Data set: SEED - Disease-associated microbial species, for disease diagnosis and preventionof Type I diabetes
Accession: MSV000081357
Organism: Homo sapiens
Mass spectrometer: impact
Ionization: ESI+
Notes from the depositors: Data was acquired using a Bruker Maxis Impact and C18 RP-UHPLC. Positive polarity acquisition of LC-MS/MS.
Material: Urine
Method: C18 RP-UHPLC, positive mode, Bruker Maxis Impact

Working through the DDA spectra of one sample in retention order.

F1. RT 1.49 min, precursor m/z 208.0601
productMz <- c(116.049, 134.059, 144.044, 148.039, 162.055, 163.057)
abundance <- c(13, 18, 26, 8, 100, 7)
C10H10NO4+; most likely C10H9NO4 as [M+H]+. No structure assigned.
Peak formulas, by exact mass: 162.055 C9H8NO2+ loss of CH2O2; 148.039 C8H6NO2+ loss of C2H4O2; 144.044 C9H6NO+ loss of CH2O2 + H2O; 134.059 C8H8NO+ loss of C2H2O3; 116.049 C8H6N+ loss of C2H4O4
Ranked candidates for C10H9NO4 [M+H]+: 2-(7-hydroxy-2-oxo-1,3-dihydroindol-3-yl)acetic acid, O=C(O)CC1C(=O)Nc2c(O)cccc21, p=0.14; 2-(6-hydroxy-2-oxo-1,3-dihydroindol-3-yl)acetic acid, O=C(O)CC1C(=O)Nc2cc(O)ccc21, p=0.05; 2-(5-hydroxy-2-oxo-1,3-dihydroindol-3-yl)acetic acid, O=C(O)CC1C(=O)Nc2ccc(O)cc21 (in silico), p=0.03; other, p=0.78

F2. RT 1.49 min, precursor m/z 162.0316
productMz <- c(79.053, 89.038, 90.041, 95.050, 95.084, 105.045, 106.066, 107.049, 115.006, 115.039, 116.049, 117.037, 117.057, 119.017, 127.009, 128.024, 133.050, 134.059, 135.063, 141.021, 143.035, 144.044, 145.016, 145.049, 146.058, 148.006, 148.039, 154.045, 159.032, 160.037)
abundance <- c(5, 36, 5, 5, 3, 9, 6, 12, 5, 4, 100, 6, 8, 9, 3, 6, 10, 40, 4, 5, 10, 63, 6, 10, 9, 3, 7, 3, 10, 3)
No confident match or formula.

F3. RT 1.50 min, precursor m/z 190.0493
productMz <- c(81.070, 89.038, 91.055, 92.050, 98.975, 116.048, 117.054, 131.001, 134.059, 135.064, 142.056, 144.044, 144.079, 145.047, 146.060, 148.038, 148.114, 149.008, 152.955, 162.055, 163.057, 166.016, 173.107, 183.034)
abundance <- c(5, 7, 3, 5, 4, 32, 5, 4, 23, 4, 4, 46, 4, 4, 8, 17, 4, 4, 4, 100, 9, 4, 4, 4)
Ion formula C10H8NO3+; adduct and structure open.
Peak formulas, by exact mass: 162.055 C9H8NO2+ loss of CO; 148.038 C8H6NO2+ loss of C2H2O; 146.060 C9H8NO+ loss of CO2; 144.044 C9H6NO+ loss of CH2O2; 134.059 C8H8NO+ loss of C2O2; 116.048 C8H6N+ loss of C2H2O3; 92.050 C6H6N+ loss of C4H2O3; 89.038 C7H5+ loss of C3H3NO3

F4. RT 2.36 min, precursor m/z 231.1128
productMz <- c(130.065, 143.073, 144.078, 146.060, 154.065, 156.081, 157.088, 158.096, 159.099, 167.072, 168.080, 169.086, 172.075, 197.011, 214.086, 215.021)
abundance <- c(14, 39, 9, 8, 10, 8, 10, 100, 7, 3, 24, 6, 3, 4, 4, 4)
Neutral formula C13H14N2O2 ([M+H]+); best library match Tetrahydroharman-3-carboxylic acid, SMILES CC1NC(C(=O)O)Cc2c1[nH]c1ccccc21.
Peak formulas, by exact mass: 214.086 C13H12NO2+ loss of NH3; 168.080 C12H10N+ loss of CH5NO2; 158.096 C11H12N+ loss of C2H3NO2; 156.081 C11H10N+ loss of C2H5NO2; 154.065 C11H8N+ loss of C2H7NO2; 146.060 C9H8NO+ loss of C4H7NO; 130.065 C9H8N+ indolylmethyl (quinolinium)

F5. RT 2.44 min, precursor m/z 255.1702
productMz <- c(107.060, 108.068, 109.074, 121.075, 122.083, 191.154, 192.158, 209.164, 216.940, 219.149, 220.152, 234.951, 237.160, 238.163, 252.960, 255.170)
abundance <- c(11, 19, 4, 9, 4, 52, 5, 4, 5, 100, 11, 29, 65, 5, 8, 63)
C13H23N2O3+; most likely C13H22N2O3 as [M+H]+. No structure assigned.
Peak formulas, by exact mass: 255.170 C13H23N2O3+ precursor; 237.160 C13H21N2O2+ loss of H2O; 219.149 C13H19N2O+ loss of 2 H2O; 209.164 C12H21N2O+ loss of CH2O2; 191.154 C12H19N2+ loss of CH2O2 + H2O; 121.075 C7H9N2+ loss of C6H14O3; 107.060 C6H7N2+ loss of C7H16O3

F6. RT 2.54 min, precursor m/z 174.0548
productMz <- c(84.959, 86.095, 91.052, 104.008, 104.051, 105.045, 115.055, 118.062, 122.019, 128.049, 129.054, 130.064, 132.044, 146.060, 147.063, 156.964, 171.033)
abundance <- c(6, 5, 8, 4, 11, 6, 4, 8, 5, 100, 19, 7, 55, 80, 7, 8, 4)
Ion formula C10H8NO2+; adduct and structure open. Likely class: Indoles and derivatives.
Peak formulas, by exact mass: 146.060 C9H8NO+ loss of CO; 132.044 C8H6NO+ loss of C2H2O; 130.064 C9H8N+ loss of CO2; 128.049 C9H6N+ loss of CH2O2; 115.055 C9H7+ loss of CHNO2; 104.051 C7H6N+ loss of C3H2O2
Ranked candidates for C10H9NO3 [M+H-H2O]+: (2-oxo-2,3-dihydro-1H-indol-3-yl)acetic acid, O=C(O)CC1C(O)=Nc2ccccc21, p=0.30; other, p=0.70

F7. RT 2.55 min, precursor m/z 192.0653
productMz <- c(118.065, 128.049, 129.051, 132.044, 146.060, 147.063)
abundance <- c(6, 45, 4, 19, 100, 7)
Neutral formula C10H9NO3 ([M+H]+); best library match (2-oxo-2,3-dihydro-1H-indol-3-yl)acetic acid, SMILES O=C(O)CC1C(=O)Nc2ccccc21. The spectrum does not separate it from 2-oxo-1,2,3,4-tetrahydroquinoline-4-carboxylic acid (O=C1CC(C(=O)O)c2ccccc2N1).
Peak formulas, by exact mass: 146.060 C9H8NO+ loss of CH2O2; 132.044 C8H6NO+ loss of C2H4O2; 128.049 C9H6N+ loss of CH2O2 + H2O; 118.065 C8H8N+ loss of C2H2O3

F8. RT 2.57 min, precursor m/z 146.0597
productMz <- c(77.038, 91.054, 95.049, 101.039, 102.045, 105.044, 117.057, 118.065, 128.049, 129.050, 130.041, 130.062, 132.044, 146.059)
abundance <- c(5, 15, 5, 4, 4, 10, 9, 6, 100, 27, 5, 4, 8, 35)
Ion formula C9H8NO+; adduct and structure open. Likely class: Isoquinolines and derivatives. Possibly an in-source product of F6.
Peak formulas, by exact mass: 146.059 C9H8NO+ precursor; 132.044 C8H6NO+ loss of CH2; 128.049 C9H6N+ loss of H2O; 118.065 C8H8N+ loss of CO; 101.039 C8H5+ loss of CH3NO; 91.054 C7H7+ loss of C2HNO; 77.038 C6H5+ loss of C3H3NO

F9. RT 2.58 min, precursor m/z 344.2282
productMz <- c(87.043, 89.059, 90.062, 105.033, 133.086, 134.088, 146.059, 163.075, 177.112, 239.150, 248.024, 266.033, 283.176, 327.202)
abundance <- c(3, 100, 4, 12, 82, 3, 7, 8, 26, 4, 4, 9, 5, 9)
C14H30O8, seen as [M+NH4]+; assigned to heptaethylene glycol, OCCOCCOCCOCCOCCOCCOCCO.
Peak formulas, by exact mass: 327.202 C14H31O8+ loss of NH3; 283.176 C12H27O7+ loss of C2H7NO; 239.150 C10H23O6+ loss of C4H11NO2; 177.112 C8H17O4+ loss of C6H17NO4; 163.075 C10H11O2+ loss of C4H23NO6; 133.086 C6H13O3+; 105.033 C7H5O+; 89.059 C4H9O2+
Ranked candidates for C14H30O8 [M+NH4]+: heptaethylene glycol, OCCOCCOCCOCCOCCOCCOCCO, p=0.93; other, p=0.07

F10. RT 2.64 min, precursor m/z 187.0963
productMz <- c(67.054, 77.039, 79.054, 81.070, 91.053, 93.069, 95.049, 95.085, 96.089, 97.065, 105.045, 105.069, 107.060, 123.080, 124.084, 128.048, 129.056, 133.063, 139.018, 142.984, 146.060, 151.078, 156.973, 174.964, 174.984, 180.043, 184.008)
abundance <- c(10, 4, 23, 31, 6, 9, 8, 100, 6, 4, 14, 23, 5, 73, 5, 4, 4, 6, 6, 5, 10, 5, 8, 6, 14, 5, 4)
C9H15O4+; most likely C9H14O4 as [M+H]+. No structure assigned.
Peak formulas, by exact mass: 133.063 C9H9O+ loss of 3 H2O; 129.056 C6H9O3+ loss of C3H6O; 123.080 C8H11O+ loss of CH2O2 + H2O; 105.069 C8H9+ loss of CH6O4; 95.085 C7H11+ loss of C2H4O4; 95.049 C6H7O+ loss of C3H8O3; 93.069 C7H9+ loss of C2H6O4; 91.053 C7H7+ loss of C2H8O4; 81.070 C6H9+ loss of C3H6O4; 79.054 C6H7+ loss of C3H8O4; 77.039 C6H5+ loss of C3H10O4; 67.054 C5H7+ loss of C4H8O4

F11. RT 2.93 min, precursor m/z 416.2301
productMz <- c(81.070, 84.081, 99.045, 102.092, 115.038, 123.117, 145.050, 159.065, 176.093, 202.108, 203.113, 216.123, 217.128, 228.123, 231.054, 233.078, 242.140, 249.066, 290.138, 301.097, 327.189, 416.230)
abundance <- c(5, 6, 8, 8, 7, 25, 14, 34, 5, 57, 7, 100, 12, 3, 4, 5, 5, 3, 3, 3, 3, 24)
C20H34NO8+; most likely C20H33NO8 as [M+H]+. No structure assigned.
Peak formulas, by exact mass: 416.230 C20H34NO8+ precursor; 242.140 C12H20NO4+ loss of C8H14O4; 216.123 C10H18NO4+; 202.108 C9H16NO4+; 176.093 C7H14NO4+; 159.065 C7H11O4+; 145.050 C6H9O4+; 123.117 C9H15+; 115.038 C5H7O3+; 102.092 C5H12NO+; 99.045 C5H7O2+; 84.081 C5H10N+; 81.070 C6H9+
Ranked candidates for C20H33NO8 [M+H]+: COC(=O)CCC(=O)OCCN1C(C)(C)CC(OC(=O)CCC(=O)O)CC1(C)C (in silico), p=0.17; other, p=0.83

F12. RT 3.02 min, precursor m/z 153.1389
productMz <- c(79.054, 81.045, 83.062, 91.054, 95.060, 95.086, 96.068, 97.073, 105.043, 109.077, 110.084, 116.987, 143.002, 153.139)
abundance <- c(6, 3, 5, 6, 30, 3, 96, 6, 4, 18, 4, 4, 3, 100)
Ion formula C9H17N2+; adduct and structure open.
Peak formulas, by exact mass: 153.139 C9H17N2+ precursor; 109.077 C6H9N2+ loss of C3H8; 95.060 C5H7N2+ loss of C4H10; 83.062 C4H7N2+ loss of C5H10; 79.054 C6H7+ loss of C3H10N2

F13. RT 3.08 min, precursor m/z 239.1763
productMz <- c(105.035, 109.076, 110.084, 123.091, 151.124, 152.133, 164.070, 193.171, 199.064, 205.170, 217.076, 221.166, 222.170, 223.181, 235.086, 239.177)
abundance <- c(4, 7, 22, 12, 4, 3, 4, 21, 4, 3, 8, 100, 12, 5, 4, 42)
C13H23N2O2+; most likely C13H22N2O2 as [M+H]+. No structure assigned.
Peak formulas, by exact mass: 239.177 C13H23N2O2+ precursor; 221.166 C13H21N2O+ loss of H2O; 193.171 C12H21N2+ loss of CH2O2; 123.091 C7H11N2+ loss of C6H12O2; 109.076 C6H9N2+ loss of C7H14O2; 105.035 C7H5O+ loss of C6H18N2O

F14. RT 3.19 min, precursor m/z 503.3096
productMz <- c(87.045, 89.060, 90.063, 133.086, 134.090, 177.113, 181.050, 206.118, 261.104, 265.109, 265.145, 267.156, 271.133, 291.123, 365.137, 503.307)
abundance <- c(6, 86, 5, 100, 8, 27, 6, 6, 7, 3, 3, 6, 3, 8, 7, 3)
C22H46O12, [M+H]+: undecaethylene glycol or an isomer (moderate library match). OCCOCCOCCOCCOCCOCCOCCOCCOCCOCCOCCO.
Peak formulas, by exact mass: 503.307 C22H47O12+ precursor; 177.113 C8H17O4+; 133.086 C6H13O3+; 89.060 C4H9O2+; 87.045 C4H7O2+

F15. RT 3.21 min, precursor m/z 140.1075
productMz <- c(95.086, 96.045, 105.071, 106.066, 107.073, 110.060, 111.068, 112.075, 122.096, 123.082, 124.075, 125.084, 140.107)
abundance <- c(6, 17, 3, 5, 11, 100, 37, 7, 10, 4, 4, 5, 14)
C8H14NO+; most likely C8H13NO as [M+H]+. No structure assigned.
Peak formulas, by exact mass: 140.107 C8H14NO+ precursor; 123.082 C8H11O+ loss of NH3; 122.096 C8H12N+ loss of H2O; 112.075 C6H10NO+ loss of C2H4; 110.060 C6H8NO+ loss of C2H6; 106.066 C7H8N+ loss of CH6O; 96.045 C5H6NO+ loss of C3H8; 95.086 C7H11+ loss of CH3NO

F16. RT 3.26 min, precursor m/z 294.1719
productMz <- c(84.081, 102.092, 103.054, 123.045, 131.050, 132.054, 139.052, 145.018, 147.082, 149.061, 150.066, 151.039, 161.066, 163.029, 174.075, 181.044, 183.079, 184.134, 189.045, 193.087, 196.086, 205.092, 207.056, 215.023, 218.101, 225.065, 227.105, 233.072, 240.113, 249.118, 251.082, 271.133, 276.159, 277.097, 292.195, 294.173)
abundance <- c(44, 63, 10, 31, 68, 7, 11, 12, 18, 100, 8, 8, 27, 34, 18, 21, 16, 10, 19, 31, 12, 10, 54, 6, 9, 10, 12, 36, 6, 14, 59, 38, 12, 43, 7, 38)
Ion formula C16H24NO4+; adduct and structure open.
Peak formulas, by exact mass: 294.173 C16H24NO4+ precursor; 276.159 C16H22NO3+ loss of H2O; 227.105 C15H15O2+ loss of CH9NO2; 193.087 C11H13O3+ loss of C5H11NO; 184.134 C10H18NO2+ loss of C6H6O2; 183.079 C13H11O+ loss of C3H13NO3; 174.075 C7H12NO4+ loss of C9H12; 151.039 C8H7O3+ loss of C8H17NO; 149.061 C9H9O2+ loss of C7H15NO2; 147.082 C10H11O+ loss of C6H13NO3; 131.050 C9H7O+ loss of C7H17NO3; 123.045 C7H7O2+ loss of C9H17NO2; 103.054 C8H7+ loss of C8H17NO4; 102.092 C5H12NO+ loss of C11H12O3; 84.081 C5H10N+

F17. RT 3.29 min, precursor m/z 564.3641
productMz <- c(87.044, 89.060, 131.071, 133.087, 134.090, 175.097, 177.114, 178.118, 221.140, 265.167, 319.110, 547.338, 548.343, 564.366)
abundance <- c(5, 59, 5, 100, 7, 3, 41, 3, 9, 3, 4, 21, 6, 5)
[M+NH4]+ of dodecaethylene glycol (C24H50O13); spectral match. OCCOCCOCCOCCOCCOCCOCCOCCOCCOCCOCCOCCO Regioisomers cannot be ruled out by MS2.
Peak formulas, by exact mass: 564.366 C24H54NO13+ precursor; 547.338 C24H51O13+ loss of NH3; 265.167 C12H25O6+; 221.140 C10H21O5+; 177.114 C8H17O4+; 175.097 C8H15O4+; 133.087 C6H13O3+; 131.071 C6H11O3+; 89.060 C4H9O2+; 87.044 C4H7O2+

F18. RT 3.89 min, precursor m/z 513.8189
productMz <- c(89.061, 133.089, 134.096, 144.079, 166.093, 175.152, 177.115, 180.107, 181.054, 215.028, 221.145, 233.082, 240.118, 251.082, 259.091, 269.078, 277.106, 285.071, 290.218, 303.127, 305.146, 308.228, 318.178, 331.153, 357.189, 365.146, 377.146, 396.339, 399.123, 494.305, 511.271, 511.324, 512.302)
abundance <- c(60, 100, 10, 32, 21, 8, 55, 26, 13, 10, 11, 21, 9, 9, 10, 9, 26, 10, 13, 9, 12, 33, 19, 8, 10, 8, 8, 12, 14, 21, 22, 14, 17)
Not annotated.
